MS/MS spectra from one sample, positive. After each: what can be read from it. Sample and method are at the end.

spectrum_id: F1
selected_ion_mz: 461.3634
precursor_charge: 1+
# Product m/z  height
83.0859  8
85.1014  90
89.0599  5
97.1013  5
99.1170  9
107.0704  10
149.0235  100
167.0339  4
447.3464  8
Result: Ion C29H49O4+, likely [M+H]+ of C29H48O4; structure open. RT = 391 s.
Peak assignments: 83.0859: C6H11+; 85.1014: C6H13+; 97.1013: C7H13+; 99.1170: C7H15+; 107.0704: C4H11O3+; 149.0235: C8H5O3+; 167.0339: C8H7O4+; 447.3464: C28H47O4+ loss of CH2

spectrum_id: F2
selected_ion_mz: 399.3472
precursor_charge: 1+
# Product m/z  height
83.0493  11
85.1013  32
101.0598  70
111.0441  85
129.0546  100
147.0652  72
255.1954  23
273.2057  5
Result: Ion C24H47O4+, likely [M+H]+ of C24H46O4; structure open. Likely class: Fatty Acyls. RT = 373 s.
Chance of each structure for C24H46O4 [M+H]+: 20% bis(7-methyloctyl) hexanedioate, CC(C)CCCCCCOC(=O)CCCCC(=O)OCCCCCCC(C)C; 4% dinonyl hexanedioate, CCCCCCCCCOC(=O)CCCCC(=O)OCCCCCCCCC; 76% other
Peak assignments: 83.0493: C5H7O+; 85.1013: C6H13+; 101.0598: C5H9O2+; 111.0441: C6H7O2+; 129.0546: C6H9O3+; 147.0652: C6H11O4+; 255.1954: C15H27O3+; 273.2057: C15H29O4+

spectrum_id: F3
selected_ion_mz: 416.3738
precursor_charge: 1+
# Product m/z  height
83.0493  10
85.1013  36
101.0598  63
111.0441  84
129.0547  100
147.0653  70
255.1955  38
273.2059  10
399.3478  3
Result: Composition C24H50NO4+; not identified further. RT = 373 s.
Peak assignments: 83.0493: C5H7O+; 85.1013: C6H13+; 101.0598: C5H9O2+; 111.0441: C6H7O2+; 129.0547: C6H9O3+; 147.0653: C6H11O4+; 273.2059: C15H29O4+

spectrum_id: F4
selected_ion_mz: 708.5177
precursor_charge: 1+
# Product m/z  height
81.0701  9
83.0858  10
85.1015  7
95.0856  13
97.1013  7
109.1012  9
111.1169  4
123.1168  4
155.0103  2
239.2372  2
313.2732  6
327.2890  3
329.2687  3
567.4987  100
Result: Composition C37H75NO9P+; not identified further. Likely class: Glycerophospholipids. RT = 468 s.
Peak assignments: 81.0701: C6H9+; 83.0858: C6H11+; 85.1015: C6H13+; 95.0856: C7H11+; 97.1013: C7H13+; 109.1012: C8H13+; 123.1168: C9H15+; 313.2732: C19H37O3+; 567.4987: C35H67O5+

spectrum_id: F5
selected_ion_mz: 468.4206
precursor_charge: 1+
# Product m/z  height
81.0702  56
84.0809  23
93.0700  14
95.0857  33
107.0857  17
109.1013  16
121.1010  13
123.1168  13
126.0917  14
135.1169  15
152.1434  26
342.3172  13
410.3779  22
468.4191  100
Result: Ion C32H54NO+, likely [M+H]+ of C32H53NO; structure open. RT = 399 s.
Peak assignments: 81.0702: C6H9+; 84.0809: C5H10N+; 93.0700: C7H9+; 95.0857: C7H11+; 107.0857: C8H11+; 109.1013: C8H13+; 121.1010: C9H13+; 123.1168: C9H15+; 126.0917: C7H12NO+; 135.1169: C10H15+; 152.1434: C10H18N+; 342.3172: C24H40N+; 410.3779: C29H48N+ loss of C3H6O; 468.4191: C32H54NO+ (precursor)

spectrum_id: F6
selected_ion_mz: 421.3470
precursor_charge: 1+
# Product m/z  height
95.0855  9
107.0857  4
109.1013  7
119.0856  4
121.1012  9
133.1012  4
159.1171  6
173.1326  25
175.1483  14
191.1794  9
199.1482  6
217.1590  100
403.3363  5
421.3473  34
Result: Composition C30H45O+; not identified further. RT = 381 s.
Peak assignments: 95.0855: C7H11+; 107.0857: C8H11+; 109.1013: C8H13+; 119.0856: C9H11+; 121.1012: C9H13+; 133.1012: C10H13+; 159.1171: C12H15+; 173.1326: C13H17+; 175.1483: C13H19+; 191.1794: C14H23+; 199.1482: C15H19+; 217.1590: C15H21O+; 403.3363: C30H43+ loss of H2O; 421.3473: C30H45O+ (precursor)

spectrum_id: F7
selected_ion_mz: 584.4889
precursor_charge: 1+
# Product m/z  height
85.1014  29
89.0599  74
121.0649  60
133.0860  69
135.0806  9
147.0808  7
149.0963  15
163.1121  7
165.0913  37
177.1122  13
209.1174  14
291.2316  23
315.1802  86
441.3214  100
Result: Ion C34H66NO6+, likely [M+NH4]+ of C34H62O6; structure open. RT = 374 s.
Peak assignments: 85.1014: C6H13+; 121.0649: C8H9O+; 135.0806: C9H11O+; 147.0808: C10H11O+; 149.0963: C10H13O+; 163.1121: C11H15O+; 165.0913: C10H13O2+; 209.1174: C12H17O3+; 291.2316: C19H31O2+; 315.1802: C16H27O6+; 441.3214: C25H45O6+

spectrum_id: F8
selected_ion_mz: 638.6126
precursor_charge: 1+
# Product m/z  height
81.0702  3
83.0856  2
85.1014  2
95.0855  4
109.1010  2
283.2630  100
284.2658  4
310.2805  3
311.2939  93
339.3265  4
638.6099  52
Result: Composition C40H80NO4+; not identified further. RT = 377 s.
Peak assignments: 283.2630: C18H35O2+; 311.2939: C20H39O2+; 339.3265: C22H43O2+; 638.6099: C40H80NO4+ (precursor)

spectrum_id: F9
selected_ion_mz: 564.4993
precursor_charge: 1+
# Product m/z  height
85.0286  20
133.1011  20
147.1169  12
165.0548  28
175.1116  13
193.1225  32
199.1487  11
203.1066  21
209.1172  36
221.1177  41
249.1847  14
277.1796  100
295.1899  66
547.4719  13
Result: Ion C35H66NO4+, likely [M+NH4]+ of C35H62O4; structure open. RT = 394 s.
Peak assignments: 85.0286: C4H5O2+; 133.1011: C10H13+; 147.1169: C11H15+; 165.0548: C9H9O3+; 175.1116: C12H15O+; 193.1225: C12H17O2+; 199.1487: C15H19+; 203.1066: C13H15O2+; 209.1172: C12H17O3+; 221.1177: C13H17O3+; 249.1847: C16H25O2+; 277.1796: C17H25O3+; 295.1899: C17H27O4+; 547.4719: C35H63O4+ loss of NH3

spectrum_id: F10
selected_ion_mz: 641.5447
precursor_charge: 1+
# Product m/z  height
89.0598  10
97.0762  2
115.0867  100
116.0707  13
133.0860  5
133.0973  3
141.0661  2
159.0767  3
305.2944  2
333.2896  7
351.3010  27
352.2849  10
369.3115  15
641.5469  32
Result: Ion C37H73N2O6+, likely [M+H]+ of C37H72N2O6; structure open. Likely class: Carboxylic acids and derivatives. RT = 375 s.
Chance of each structure for C37H72N2O6 [M+H]+: 12% CCCCCCCCCCCCCC(O)CC(=O)OC(CCCCCCCCCCCCC)CC(=O)NC(CCCN)C(=O)O (in silico); 5% CC(C)CCCCCCCCCCC(O)CC(=O)OC(CCCCCCCCCCC(C)C)CC(=O)NC(CCCN)C(=O)O (in silico); 83% other
Peak assignments: 115.0867: C5H11N2O+; 116.0707: C5H10NO2+; 333.2896: C21H37N2O+; 351.3010: C21H39N2O2+; 352.2849: C21H38NO3+; 369.3115: C21H41N2O3+; 641.5469: C37H73N2O6+ (precursor)

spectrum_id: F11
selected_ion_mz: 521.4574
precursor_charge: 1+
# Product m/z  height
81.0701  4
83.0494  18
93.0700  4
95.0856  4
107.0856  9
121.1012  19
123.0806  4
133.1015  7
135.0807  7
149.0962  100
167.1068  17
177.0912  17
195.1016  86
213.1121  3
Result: Tentative composition C33H61O4+. RT = 413 s.
Peak assignments: 83.0494: C5H7O+; 93.0700: C7H9+; 107.0856: C8H11+; 121.1012: C9H13+; 133.1015: C10H13+; 135.0807: C9H11O+; 149.0962: C10H13O+; 167.1068: C10H15O2+; 177.0912: C11H13O2+; 195.1016: C11H15O3+

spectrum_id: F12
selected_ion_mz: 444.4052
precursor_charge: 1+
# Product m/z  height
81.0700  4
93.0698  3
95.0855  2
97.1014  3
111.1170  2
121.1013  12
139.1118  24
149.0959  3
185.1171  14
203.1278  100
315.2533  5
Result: Composition C26H54NO4+; not identified further. RT = 391 s.
Peak assignments: 121.1013: C9H13+; 139.1118: C9H15O+; 185.1171: C10H17O3+; 203.1278: C10H19O4+; 315.2533: C18H35O4+

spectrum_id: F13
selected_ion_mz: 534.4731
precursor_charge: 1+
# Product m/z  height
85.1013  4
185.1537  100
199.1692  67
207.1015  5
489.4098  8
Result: Best formula C30H60O6 as [M+NH4]+; not identified further. RT = 384 s.
Peak assignments: 85.1013: C6H13+; 185.1537: C11H21O2+; 199.1692: C12H23O2+

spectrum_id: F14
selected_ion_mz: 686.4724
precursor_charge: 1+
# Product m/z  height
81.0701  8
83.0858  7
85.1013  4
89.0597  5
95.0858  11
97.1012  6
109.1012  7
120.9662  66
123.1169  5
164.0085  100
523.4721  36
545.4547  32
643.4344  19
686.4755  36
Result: Ion C35H70NNaO8P+, likely [M+Na]+ of C35H70NO8P; structure open. RT = 464 s.
Peak assignments: 81.0701: C6H9+; 83.0858: C6H11+; 85.1013: C6H13+; 95.0858: C7H11+; 97.1012: C7H13+; 109.1012: C8H13+; 123.1169: C9H15+; 164.0085: C2H8NNaO4P+; 545.4547: C33H62NaO4+; 643.4344: C33H65NaO8P+ loss of C2H5N; 686.4755: C35H70NNaO8P+ (precursor)

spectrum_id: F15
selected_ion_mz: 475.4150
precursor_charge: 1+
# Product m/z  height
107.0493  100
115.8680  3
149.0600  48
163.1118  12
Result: Composition C31H55O3+; not identified further. RT = 477 s.
Peak assignments: 107.0493: C7H7O+; 149.0600: C9H9O2+; 163.1118: C11H15O+

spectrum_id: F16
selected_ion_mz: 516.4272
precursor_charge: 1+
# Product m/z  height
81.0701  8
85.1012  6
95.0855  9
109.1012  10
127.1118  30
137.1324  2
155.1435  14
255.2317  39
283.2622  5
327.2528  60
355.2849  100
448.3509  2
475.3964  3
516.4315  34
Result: Composition C29H58NO6+; not identified further. RT = 395 s.
Peak assignments: 81.0701: C6H9+; 85.1012: C6H13+; 95.0855: C7H11+; 109.1012: C8H13+; 127.1118: C8H15O+; 155.1435: C10H19O+; 255.2317: C16H31O2+; 283.2622: C18H35O2+; 327.2528: C19H35O4+; 355.2849: C21H39O4+; 516.4315: C29H58NO6+ (precursor)

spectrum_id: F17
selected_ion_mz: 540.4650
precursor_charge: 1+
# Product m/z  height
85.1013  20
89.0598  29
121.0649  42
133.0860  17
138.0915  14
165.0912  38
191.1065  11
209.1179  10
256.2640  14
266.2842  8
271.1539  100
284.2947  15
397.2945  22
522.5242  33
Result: Ion C32H62NO5+, likely [M+NH4]+ of C32H58O5; structure open. RT = 379 s.
Peak assignments: 85.1013: C6H13+; 121.0649: C8H9O+; 165.0912: C10H13O2+; 191.1065: C12H15O2+; 209.1179: C12H17O3+; 256.2640: C16H34NO+; 266.2842: C18H36N+; 271.1539: C14H23O5+; 284.2947: C18H38NO+; 397.2945: C23H41O5+

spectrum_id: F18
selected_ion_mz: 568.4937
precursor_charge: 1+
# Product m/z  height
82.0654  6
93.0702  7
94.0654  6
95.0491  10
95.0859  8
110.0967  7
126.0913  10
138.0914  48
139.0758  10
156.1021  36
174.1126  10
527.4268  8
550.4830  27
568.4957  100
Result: Composition C34H66NO5+; not identified further. RT = 415 s.
Peak assignments: 82.0654: C5H8N+; 93.0702: C7H9+; 94.0654: C6H8N+; 95.0491: C6H7O+; 95.0859: C7H11+; 110.0967: C7H12N+; 126.0913: C7H12NO+; 138.0914: C8H12NO+; 139.0758: C8H11O2+; 156.1021: C8H14NO2+; 174.1126: C8H16NO3+; 550.4830: C34H64NO4+ loss of H2O; 568.4957: C34H66NO5+ (precursor)

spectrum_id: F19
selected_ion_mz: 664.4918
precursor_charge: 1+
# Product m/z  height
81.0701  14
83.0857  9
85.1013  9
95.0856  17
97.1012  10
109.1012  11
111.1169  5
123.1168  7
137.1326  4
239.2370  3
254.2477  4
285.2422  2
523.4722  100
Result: Fragments are those of a phosphatidylethanolamine. Mass fits PE 30:0, C35H70NO8P, as [M+H]+. RT = 462 s.
Peak assignments: 81.0701: C6H9+; 83.0857: C6H11+; 85.1013: C6H13+; 95.0856: C7H11+; 97.1012: C7H13+; 109.1012: C8H13+; 111.1169: C8H15+; 123.1168: C9H15+; 137.1326: C10H17+; 254.2477: C16H32NO+; 523.4722: C33H63O4+

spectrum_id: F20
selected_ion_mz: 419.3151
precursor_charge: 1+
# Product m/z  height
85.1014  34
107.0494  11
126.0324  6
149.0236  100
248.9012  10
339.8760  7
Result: Ion C26H43O4+, likely [M+H]+ of C26H42O4; structure open. Likely class: Benzene and substituted derivatives. RT = 490 s.
Chance of each structure for C26H42O4 [M+H]+: 30% Diisononyl phthalate, CC(C)CCCCCCOC(=O)c1ccccc1C(=O)OCCCCCCC(C)C; 7% Bis(3,5,5-trimethylhexyl) phthalate, CC(CCOC(=O)c1ccccc1C(=O)OCCC(C)CC(C)(C)C)CC(C)(C)C; 7% Dinonyl phthalate, CCCCCCCCCOC(=O)c1ccccc1C(=O)OCCCCCCCCC; 5% Octyl decyl phthalate, CCCCCCCCCCOC(=O)c1ccccc1C(=O)OCCCCCCCC; 51% other
Peak assignments: 85.1014: C6H13+; 107.0494: C7H7O+; 149.0236: C8H5O3+

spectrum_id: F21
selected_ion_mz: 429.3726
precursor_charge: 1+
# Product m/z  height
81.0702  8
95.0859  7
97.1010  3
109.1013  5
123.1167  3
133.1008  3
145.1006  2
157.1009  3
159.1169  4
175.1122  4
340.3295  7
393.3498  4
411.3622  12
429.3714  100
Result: Ion C29H49O2+, likely [M+H]+ of C29H48O2; structure open. RT = 382 s.
Chance of each structure for C29H48O2 [M+H]+: 46% CCC(CCC(C)C1CCC2C3C(=O)C=C4CC(O)CCC4(C)C3CCC12C)C(C)C; 8% Stigmastane-3,6-dione, CCC(CCC(C)C1CCC2C3CC(=O)C4CC(=O)CCC4(C)C3CCC12C)C(C)C; 4% CCC(CCC(C)C1CCC2C3C(C=O)=C4CC(O)CCC4(C)C3CCC12C)C(C)C; 3% CCC(CCC(C)C1CCC2C3C(=O)C(=O)C4CCCCC4(C)C3CCC12C)C(C)C; 39% other
Peak assignments: 81.0702: C6H9+; 95.0859: C7H11+; 97.1010: C7H13+; 109.1013: C8H13+; 123.1167: C9H15+; 133.1008: C10H13+; 145.1006: C11H13+; 157.1009: C12H13+; 159.1169: C12H15+; 175.1122: C12H15O+; 393.3498: C29H45+ loss of 2 H2O; 411.3622: C29H47O+ loss of H2O; 429.3714: C29H49O2+ (precursor)

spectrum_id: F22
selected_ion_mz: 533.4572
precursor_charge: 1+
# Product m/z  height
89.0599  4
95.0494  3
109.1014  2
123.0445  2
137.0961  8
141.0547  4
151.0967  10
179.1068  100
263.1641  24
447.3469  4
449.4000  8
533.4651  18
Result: Tentative composition C34H61O4+. RT = 454 s.
Peak assignments: 137.0961: C9H13O+; 151.0967: C6H15O4+; 179.1068: C11H15O2+; 263.1641: C16H23O3+; 449.4000: C29H53O3+ loss of C5H8O

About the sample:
Species: Amycolatopsis
MS platform: Q-Exactive
Study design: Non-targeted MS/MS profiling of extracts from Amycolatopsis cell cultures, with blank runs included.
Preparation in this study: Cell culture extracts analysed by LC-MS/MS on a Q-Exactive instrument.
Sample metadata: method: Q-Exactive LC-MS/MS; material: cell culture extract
Study: Amycolatopsis Extracts
Tags: Amycolatopsis, LC-MS/MS, extracts
